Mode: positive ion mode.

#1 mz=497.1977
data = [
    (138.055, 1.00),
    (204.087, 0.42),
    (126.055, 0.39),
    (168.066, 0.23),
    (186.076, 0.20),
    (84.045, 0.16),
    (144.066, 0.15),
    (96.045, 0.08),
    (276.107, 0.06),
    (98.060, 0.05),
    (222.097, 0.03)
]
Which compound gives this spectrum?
Neutral formula C19H32N2O13 ([M+H]+); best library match (NAG)(NAM)-None, SMILES O(C1OC(CO)C(O)C(O)C1NC(C)=O)C1C(CO)OC(O)C(NC(C)=O)C1OC(C)C(=O)O. Compound class: Organooxygen compounds. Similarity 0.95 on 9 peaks. Eluted at 224 s.
Annotated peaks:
276.107 C11H18NO7+ (*C1C(CO)OC(O)C(NC(C)=O)C1OC(C)C(=O)O)
204.087 C8H14NO5+ HexNAc oxonium
186.076 C8H12NO4+
168.066 C8H10NO3+
144.066 C6H10NO3+
138.055 C7H8NO2+
126.055 C6H8NO2+
98.060 C5H8NO+
84.045 C4H6NO+

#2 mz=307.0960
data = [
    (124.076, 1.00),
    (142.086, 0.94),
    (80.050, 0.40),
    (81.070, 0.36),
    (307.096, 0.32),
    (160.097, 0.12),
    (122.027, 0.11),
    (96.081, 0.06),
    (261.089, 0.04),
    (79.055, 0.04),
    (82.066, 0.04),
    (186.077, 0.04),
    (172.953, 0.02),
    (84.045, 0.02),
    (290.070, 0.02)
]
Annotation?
Ion C11H19N2O6S+, likely [M+H]+ of C11H18N2O6S; structure open. Class: Carboxylic acids and derivatives. (p = 0.87). Eluted at 226 s.
Annotated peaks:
307.096 C11H19N2O6S+ precursor
160.097 C7H14NO3+
142.086 C7H12NO2+
124.076 C7H10NO+
122.027 C3H8NO2S+
96.081 C6H10N+
81.070 C6H9+
80.050 C5H6N+
79.055 C6H7+

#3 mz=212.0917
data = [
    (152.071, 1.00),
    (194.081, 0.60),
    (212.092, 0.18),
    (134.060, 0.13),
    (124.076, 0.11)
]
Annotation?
Ion C10H14NO4+, likely [M+H]+ of C10H13NO4; structure open. (p = 0.97). Eluted at 233 s.
Annotated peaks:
212.092 C10H14NO4+ precursor
194.081 C10H12NO3+
152.071 C8H10NO2+
134.060 C8H8NO+
124.076 C7H10NO+
Possible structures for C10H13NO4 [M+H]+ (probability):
CC(=O)OCc1c(CO)cnc(C)c1O: 0.08
CC(=O)OCc1cnc(C)c(O)c1CO (in silico): 0.03
other: 0.89

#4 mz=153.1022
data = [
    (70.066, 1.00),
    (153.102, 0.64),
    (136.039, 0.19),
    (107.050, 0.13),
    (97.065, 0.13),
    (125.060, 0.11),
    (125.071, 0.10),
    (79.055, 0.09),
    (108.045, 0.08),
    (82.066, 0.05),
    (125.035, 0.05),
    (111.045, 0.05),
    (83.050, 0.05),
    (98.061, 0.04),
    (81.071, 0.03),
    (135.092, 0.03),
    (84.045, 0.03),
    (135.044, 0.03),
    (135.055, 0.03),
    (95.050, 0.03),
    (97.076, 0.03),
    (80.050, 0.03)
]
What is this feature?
The ion is C8H13N2O+. (p = 0.98). Eluted at 234 s.
Annotated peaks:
153.102 C8H13N2O+ precursor
125.071 C6H9N2O+
108.045 C6H6NO+
107.050 C7H7O+
97.065 C6H9O+
83.050 C5H7O+
82.066 C5H8N+
79.055 C6H7+
70.066 C4H8N+

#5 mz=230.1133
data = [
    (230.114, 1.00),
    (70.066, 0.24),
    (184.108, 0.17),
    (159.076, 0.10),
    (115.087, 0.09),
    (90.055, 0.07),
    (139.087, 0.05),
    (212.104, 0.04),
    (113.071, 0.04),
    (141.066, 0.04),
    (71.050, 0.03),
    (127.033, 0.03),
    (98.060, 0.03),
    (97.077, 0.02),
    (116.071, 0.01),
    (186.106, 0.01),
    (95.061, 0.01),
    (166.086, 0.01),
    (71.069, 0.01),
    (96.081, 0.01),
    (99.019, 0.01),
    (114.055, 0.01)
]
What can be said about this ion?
The ion is C9H16N3O4+. Class: Carboxylic acids and derivatives. (p = 0.99). Eluted at 234 s.
Annotated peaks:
230.114 C9H16N3O4+ precursor
212.104 C9H14N3O3+
184.108 C8H14N3O2+
159.076 C6H11N2O3+
141.066 C6H9N2O2+
139.087 C7H11N2O+
116.071 C5H10NO2+
115.087 C5H11N2O+
113.071 C5H9N2O+
99.019 C3H3N2O2+
98.060 C5H8NO+
97.077 C5H9N2+
96.081 C6H10N+
95.061 C5H7N2+
90.055 C3H8NO2+
71.050 C4H7O+
70.066 C4H8N+

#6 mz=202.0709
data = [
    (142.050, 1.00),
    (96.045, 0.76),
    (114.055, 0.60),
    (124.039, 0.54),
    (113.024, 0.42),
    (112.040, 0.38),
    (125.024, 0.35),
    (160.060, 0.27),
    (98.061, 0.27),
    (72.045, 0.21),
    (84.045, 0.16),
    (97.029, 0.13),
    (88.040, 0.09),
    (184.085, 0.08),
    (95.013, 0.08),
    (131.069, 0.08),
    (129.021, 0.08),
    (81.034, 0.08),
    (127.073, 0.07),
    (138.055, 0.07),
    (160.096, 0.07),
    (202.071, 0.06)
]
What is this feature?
The ion is C8H12NO5+. (p = 1.00). Eluted at 235 s.
Annotated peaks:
202.071 C8H12NO5+ precursor
160.060 C6H10NO4+
142.050 C6H8NO3+
138.055 C7H8NO2+
125.024 C6H5O3+
124.039 C6H6NO2+
114.055 C5H8NO2+
113.024 C5H5O3+
112.040 C5H6NO2+
98.061 C5H8NO+
97.029 C5H5O2+
96.045 C5H6NO+
95.013 C5H3O2+
88.040 C3H6NO2+
84.045 C4H6NO+
81.034 C5H5O+
72.045 C3H6NO+
Possible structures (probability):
CC(=O)NC1C(=O)OC(CO)C(O)C1O as [M+H-H2O]+: 0.17
CC(=O)NC1=CC(O)C(CO)OC1=O as [M+H]+: 0.12
CC(=O)NC1C2OCC(O2)C2OC12O as [M+H]+: 0.05
other: 0.66

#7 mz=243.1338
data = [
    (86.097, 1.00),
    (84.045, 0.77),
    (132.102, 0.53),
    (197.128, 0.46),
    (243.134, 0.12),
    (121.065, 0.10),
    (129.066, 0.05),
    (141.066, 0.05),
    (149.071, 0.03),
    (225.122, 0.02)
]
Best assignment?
The ion is C11H19N2O4+. Class: Carboxylic acids and derivatives. (p = 1.00). Eluted at 237 s.
Annotated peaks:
243.134 C11H19N2O4+ precursor
197.128 C10H17N2O2+
141.066 C6H9N2O2+
132.102 C6H14NO2+
129.066 C5H9N2O2+
121.065 C8H9O+
86.097 C5H12N+
84.045 C4H6NO+

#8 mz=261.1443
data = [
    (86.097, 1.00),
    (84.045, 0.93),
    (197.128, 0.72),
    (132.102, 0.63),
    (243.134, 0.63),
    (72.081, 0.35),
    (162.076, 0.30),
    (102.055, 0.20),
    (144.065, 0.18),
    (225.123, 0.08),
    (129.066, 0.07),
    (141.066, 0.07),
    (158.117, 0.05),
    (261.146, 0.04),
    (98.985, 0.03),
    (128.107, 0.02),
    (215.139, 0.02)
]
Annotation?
Ion C11H21N2O5+, likely [M+H]+ of C11H20N2O5; structure open. (p = 0.95). Eluted at 238 s.
Annotated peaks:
261.146 C11H21N2O5+ precursor
243.134 C11H19N2O4+
225.123 C11H17N2O3+
197.128 C10H17N2O2+
162.076 C6H12NO4+
158.117 C8H16NO2+
144.065 C6H10NO3+
141.066 C6H9N2O2+
132.102 C6H14NO2+
129.066 C5H9N2O2+
102.055 C4H8NO2+
86.097 C5H12N+
84.045 C4H6NO+
72.081 C4H10N+
Possible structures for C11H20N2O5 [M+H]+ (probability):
glutamylisoleucine, CCC(C)C(NC(=O)C(N)CCC(=O)O)C(=O)O: 0.43
Glu-Leu, CC(C)CC(NC(=O)C(N)CCC(=O)O)C(=O)O: 0.03
gamma-Glu-Ile, CCC(C)C(NC(=O)CCC(N)C(=O)O)C(=O)O: 0.03
other: 0.51

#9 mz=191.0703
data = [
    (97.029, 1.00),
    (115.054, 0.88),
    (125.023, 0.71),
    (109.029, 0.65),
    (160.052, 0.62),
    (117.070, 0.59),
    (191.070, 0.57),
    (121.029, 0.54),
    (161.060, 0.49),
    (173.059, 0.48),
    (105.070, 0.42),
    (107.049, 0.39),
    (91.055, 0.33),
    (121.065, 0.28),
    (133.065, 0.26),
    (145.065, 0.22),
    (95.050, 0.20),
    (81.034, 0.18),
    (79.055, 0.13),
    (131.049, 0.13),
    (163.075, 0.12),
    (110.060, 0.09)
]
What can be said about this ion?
The ion is C11H11O3+. (p = 1.00). Eluted at 240 s.
Annotated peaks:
191.070 C11H11O3+ precursor
173.059 C11H9O2+
163.075 C10H11O2+
161.060 C10H9O2+
160.052 C10H8O2+•
145.065 C10H9O+
133.065 C9H9O+
131.049 C9H7O+
125.023 C6H5O3+
121.065 C8H9O+
121.029 C7H5O2+
117.070 C9H9+
115.054 C9H7+
109.029 C6H5O2+
107.049 C7H7O+
105.070 C8H9+
97.029 C5H5O2+
95.050 C6H7O+
91.055 C7H7+
81.034 C5H5O+
79.055 C6H7+

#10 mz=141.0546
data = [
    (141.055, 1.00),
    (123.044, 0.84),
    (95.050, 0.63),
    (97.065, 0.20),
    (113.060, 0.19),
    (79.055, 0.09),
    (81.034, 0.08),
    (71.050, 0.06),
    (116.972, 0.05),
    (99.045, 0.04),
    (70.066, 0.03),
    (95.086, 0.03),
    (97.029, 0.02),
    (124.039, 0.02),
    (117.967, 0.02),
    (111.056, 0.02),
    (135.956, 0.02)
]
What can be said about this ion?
Ion C7H9O3+, likely [M+H]+ of C7H8O3; structure open. (p = 0.97). Eluted at 244 s.
Annotated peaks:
141.055 C7H9O3+ precursor
123.044 C7H7O2+
113.060 C6H9O2+
99.045 C5H7O2+
97.065 C6H9O+
95.050 C6H7O+
81.034 C5H5O+
79.055 C6H7+
71.050 C4H7O+

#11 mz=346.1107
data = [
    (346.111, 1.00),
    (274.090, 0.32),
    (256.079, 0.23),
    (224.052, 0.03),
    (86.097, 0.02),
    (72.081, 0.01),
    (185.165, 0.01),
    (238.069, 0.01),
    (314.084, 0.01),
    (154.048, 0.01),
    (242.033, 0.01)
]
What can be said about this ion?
Ion C12H21NNaO9+, likely [M+Na]+ of C12H21NO9; structure open. (p = 0.99). Eluted at 244 s.
Annotated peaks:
346.111 C12H21NNaO9+ precursor
274.090 C9H17NNaO7+
256.079 C9H15NNaO6+
224.052 C8H11NNaO5+
86.097 C5H12N+

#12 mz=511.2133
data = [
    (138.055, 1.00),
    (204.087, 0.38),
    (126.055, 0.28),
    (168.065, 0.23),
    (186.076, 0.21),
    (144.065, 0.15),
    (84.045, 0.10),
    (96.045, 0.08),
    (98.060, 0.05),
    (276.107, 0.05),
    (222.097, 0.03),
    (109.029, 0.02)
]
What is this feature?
The ion is C20H35N2O13+. (p = 1.00). Eluted at 246 s.
Annotated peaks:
204.087 C8H14NO5+
186.076 C8H12NO4+
168.065 C8H10NO3+
144.065 C6H10NO3+
138.055 C7H8NO2+
126.055 C6H8NO2+
98.060 C5H8NO+
96.045 C5H6NO+
84.045 C4H6NO+

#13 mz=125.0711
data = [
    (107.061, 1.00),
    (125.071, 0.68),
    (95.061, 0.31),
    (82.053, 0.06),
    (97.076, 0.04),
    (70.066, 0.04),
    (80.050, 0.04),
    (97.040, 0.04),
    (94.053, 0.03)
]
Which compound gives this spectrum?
The ion is C6H9N2O+. May be an in-source fragment. (p = 1.00). Eluted at 246 s.
Annotated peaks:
125.071 C6H9N2O+ precursor
107.061 C6H7N2+
95.061 C5H7N2+

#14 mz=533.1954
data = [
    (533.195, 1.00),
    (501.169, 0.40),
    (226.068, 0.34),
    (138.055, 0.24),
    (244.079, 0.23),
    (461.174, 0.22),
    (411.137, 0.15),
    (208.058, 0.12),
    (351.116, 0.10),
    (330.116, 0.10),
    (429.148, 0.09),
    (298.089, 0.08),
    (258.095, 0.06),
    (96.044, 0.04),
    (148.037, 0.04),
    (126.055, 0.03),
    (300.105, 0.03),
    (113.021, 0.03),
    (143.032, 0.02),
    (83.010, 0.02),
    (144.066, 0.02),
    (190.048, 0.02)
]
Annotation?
Ion C20H34N2NaO13+, likely [M+Na]+ of C20H34N2O13; structure open. Class: Organooxygen compounds. (p = 0.99). Eluted at 247 s.
Annotated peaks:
533.195 C20H34N2NaO13+ precursor
501.169 C19H30N2NaO12+
461.174 C17H30N2NaO11+
429.148 C16H26N2NaO10+
411.137 C16H24N2NaO9+
351.116 C14H20N2NaO7+
330.116 C12H21NNaO8+
298.089 C11H17NNaO7+
258.095 C9H17NNaO6+
244.079 C8H15NNaO6+
226.068 C8H13NNaO5+
208.058 C8H11NNaO4+
190.048 C8H9NNaO3+
148.037 C6H7NNaO2+
144.066 C6H10NO3+
143.032 C4H8NaO4+
138.055 C7H8NO2+
126.055 C6H8NO2+
113.021 C3H6NaO3+
96.044 C5H6NO+
83.010 C2H4NaO2+
Possible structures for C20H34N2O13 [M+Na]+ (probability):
COC1OC(CO)C(OC2OC(CO)C(O)C(O)C2NC(C)=O)C(OC(C)C(=O)O)C1NC(C)=O (in silico): 0.18
other: 0.82

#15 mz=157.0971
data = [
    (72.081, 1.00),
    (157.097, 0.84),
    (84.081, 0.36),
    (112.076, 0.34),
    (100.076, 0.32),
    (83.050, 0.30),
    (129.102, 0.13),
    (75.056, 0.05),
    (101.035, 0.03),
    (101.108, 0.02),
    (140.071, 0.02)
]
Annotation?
The ion is C7H13N2O2+. Class: Carboxylic acids and derivatives. (p = 1.00). Eluted at 248 s.
Annotated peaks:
157.097 C7H13N2O2+ precursor
129.102 C6H13N2O+
112.076 C6H10NO+
100.076 C5H10NO+
84.081 C5H10N+
83.050 C5H7O+
75.056 C2H7N2O+
72.081 C4H10N+

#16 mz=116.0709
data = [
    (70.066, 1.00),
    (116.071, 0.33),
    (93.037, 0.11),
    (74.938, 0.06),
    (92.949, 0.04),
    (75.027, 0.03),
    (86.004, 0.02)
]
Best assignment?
The ion is C5H10NO2+. Class: Carboxylic acids and derivatives. May be an in-source fragment. (p = 0.99). Eluted at 252 s.
Annotated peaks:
116.071 C5H10NO2+ precursor
70.066 C4H8N+

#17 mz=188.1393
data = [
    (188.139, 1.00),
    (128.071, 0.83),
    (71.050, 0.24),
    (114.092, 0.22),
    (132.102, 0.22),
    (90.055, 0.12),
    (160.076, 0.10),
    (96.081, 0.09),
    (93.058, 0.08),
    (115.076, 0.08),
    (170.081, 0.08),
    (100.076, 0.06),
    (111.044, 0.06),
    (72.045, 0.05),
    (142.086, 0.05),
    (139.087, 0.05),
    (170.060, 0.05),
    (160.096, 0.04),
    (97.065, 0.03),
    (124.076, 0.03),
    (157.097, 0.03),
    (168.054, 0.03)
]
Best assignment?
The ion is C8H18N3O2+. (p = 1.00). Eluted at 253 s.
Annotated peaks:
188.139 C8H18N3O2+ precursor
142.086 C7H12NO2+
139.087 C7H11N2O+
132.102 C6H14NO2+
128.071 C6H10NO2+
124.076 C7H10NO+
115.076 C6H11O2+
114.092 C6H12NO+
100.076 C5H10NO+
97.065 C6H9O+
96.081 C6H10N+
93.058 C6H7N+•
90.055 C3H8NO2+
72.045 C3H6NO+
71.050 C4H7O+

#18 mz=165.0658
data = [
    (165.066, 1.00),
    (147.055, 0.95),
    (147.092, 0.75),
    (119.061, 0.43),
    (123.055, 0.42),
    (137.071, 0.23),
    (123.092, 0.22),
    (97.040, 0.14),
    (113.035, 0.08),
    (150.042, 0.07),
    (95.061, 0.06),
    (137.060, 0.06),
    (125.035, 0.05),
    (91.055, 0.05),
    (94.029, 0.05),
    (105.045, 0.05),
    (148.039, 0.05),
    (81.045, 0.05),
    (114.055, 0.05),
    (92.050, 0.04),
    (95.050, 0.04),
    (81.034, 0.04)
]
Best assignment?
The ion is C8H9N2O2+. (p = 0.99). Eluted at 255 s.
Annotated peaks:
165.066 C8H9N2O2+ precursor
148.039 C8H6NO2+
147.055 C8H7N2O+
137.071 C7H9N2O+
125.035 C5H5N2O2+
123.055 C6H7N2O+
119.061 C7H7N2+
113.035 C4H5N2O2+
105.045 C6H5N2+
97.040 C4H5N2O+
95.061 C5H7N2+
95.050 C6H7O+
94.029 C5H4NO+
92.050 C6H6N+
91.055 C7H7+
81.045 C4H5N2+
81.034 C5H5O+

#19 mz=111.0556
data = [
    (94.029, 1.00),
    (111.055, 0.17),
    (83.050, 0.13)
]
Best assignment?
Ion C5H7N2O+, likely [M+H]+ of C5H6N2O; structure open. (p = 0.95). Eluted at 255 s.
Annotated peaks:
111.055 C5H7N2O+ precursor
94.029 C5H4NO+

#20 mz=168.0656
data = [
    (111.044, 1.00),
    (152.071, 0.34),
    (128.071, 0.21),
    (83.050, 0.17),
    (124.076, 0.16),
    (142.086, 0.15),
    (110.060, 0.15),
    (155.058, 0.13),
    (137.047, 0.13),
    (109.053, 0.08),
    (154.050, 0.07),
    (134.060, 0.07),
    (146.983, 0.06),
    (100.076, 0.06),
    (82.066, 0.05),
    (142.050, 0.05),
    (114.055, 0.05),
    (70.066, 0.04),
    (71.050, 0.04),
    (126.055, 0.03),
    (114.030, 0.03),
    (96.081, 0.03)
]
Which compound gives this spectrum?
The ion is C8H10NO3+. (p = 0.98). Eluted at 257 s.
Annotated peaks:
155.058 C7H9NO3+•
154.050 C7H8NO3+
142.050 C6H8NO3+
137.047 C7H7NO2+•
124.076 C7H10NO+
114.055 C5H8NO2+
111.044 C6H7O2+
110.060 C6H8NO+
83.050 C5H7O+
82.066 C5H8N+
70.066 C4H8N+

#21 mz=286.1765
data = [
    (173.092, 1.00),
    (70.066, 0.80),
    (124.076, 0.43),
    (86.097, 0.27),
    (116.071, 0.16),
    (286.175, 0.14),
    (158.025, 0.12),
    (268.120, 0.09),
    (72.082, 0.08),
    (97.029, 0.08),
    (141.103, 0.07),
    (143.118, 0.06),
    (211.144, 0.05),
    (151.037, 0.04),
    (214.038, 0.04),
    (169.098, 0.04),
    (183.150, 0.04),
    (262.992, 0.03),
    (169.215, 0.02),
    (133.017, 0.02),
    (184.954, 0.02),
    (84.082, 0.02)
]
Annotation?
Ion C13H24N3O4+, likely [M+H]+ of C13H23N3O4; structure open. (p = 0.96). Eluted at 258 s.
Annotated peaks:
286.175 C13H24N3O4+ precursor
211.144 C11H19N2O2+
173.092 C7H13N2O3+
169.098 C8H13N2O2+
143.118 C7H15N2O+
141.103 C7H13N2O+
124.076 C7H10NO+
116.071 C5H10NO2+
97.029 C5H5O2+
86.097 C5H12N+
72.082 C4H10N+
70.066 C4H8N+
Possible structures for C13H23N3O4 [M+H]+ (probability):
Leu-Pro-Gly, CC(C)CC(N)C(=O)N1CCCC1C(=O)NCC(=O)O: 0.30
Ile-Pro-Gly, CCC(C)C(N)C(=O)N1CCCC1C(=O)NCC(=O)O: 0.10
other: 0.60

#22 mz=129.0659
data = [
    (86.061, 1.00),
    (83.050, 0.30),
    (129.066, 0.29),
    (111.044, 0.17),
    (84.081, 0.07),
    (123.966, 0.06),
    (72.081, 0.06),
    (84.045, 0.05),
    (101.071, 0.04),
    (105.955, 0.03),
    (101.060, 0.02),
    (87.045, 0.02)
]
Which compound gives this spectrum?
Ion C5H9N2O2+, likely [M+H]+ of C5H8N2O2; structure open. (p = 0.96). Eluted at 259 s.
Annotated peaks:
129.066 C5H9N2O2+ precursor
86.061 C4H8NO+
84.045 C4H6NO+

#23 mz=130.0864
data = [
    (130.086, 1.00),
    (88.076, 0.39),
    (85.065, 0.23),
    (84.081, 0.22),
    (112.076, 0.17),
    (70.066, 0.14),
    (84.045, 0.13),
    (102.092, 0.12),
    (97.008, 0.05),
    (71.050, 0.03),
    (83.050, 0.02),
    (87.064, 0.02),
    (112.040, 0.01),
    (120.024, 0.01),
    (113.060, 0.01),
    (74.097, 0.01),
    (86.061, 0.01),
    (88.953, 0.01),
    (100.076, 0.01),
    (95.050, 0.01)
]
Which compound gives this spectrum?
Ion C6H12NO2+, likely [M+H]+ of C6H11NO2; structure open. (p = 0.85). Eluted at 262 s.
Annotated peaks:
130.086 C6H12NO2+ precursor
112.076 C6H10NO+
102.092 C5H12NO+
88.076 C4H10NO+
85.065 C5H9O+
84.081 C5H10N+
84.045 C4H6NO+
83.050 C5H7O+
71.050 C4H7O+
70.066 C4H8N+

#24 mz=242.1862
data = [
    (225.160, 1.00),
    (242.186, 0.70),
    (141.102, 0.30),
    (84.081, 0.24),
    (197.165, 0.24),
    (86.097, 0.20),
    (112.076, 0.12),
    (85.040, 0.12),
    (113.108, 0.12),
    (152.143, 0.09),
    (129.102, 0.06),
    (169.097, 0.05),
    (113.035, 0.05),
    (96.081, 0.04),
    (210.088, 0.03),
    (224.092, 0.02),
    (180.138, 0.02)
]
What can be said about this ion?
Ion C12H24N3O2+, likely [M+H]+ of C12H23N3O2; structure open. (p = 0.73). Eluted at 263 s.
Annotated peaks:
242.186 C12H24N3O2+ precursor
225.160 C12H21N2O2+
197.165 C11H21N2O+
169.097 C8H13N2O2+
152.143 C10H18N+
141.102 C7H13N2O+
129.102 C6H13N2O+
113.108 C6H13N2+
113.035 C4H5N2O2+
112.076 C6H10NO+
86.097 C5H12N+
85.040 C3H5N2O+
84.081 C5H10N+
Possible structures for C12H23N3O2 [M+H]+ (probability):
3-(4-aminobutyl)-6-(2-methylpropyl)piperazine-2,5-dione, CC(C)CC1NC(=O)C(CCCCN)NC1=O: 0.40
3-(4-aminobutyl)-6-[(2S)-butan-2-yl]piperazine-2,5-dione, CCC(C)C1NC(=O)C(CCCCN)NC1=O (in silico): 0.10
other: 0.50

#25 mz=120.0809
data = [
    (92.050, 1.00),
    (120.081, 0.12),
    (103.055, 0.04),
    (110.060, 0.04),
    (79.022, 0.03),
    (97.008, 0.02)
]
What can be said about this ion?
The ion is C8H10N+. (p = 1.00). Eluted at 265 s.
Annotated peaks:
120.081 C8H10N+ precursor
92.050 C6H6N+

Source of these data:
Species: Streptomyces sp. 11-1-2
MS platform: Q Exactive
Preparation in this study: Agar plate cultures extracted with ethyl acetate, dried, redissolved in methanol; Vanquish UHPLC, C18 column, water/acetonitrile with formic acid gradient, Q Exactive Orbitrap, mixed polarity mode.
Genotype: wild type
Material: agar culture ethyl acetate extract
Medium: modified maltose-yeast extract-malt extract agar
Time: 14 days
Strain: 11-1-2
Data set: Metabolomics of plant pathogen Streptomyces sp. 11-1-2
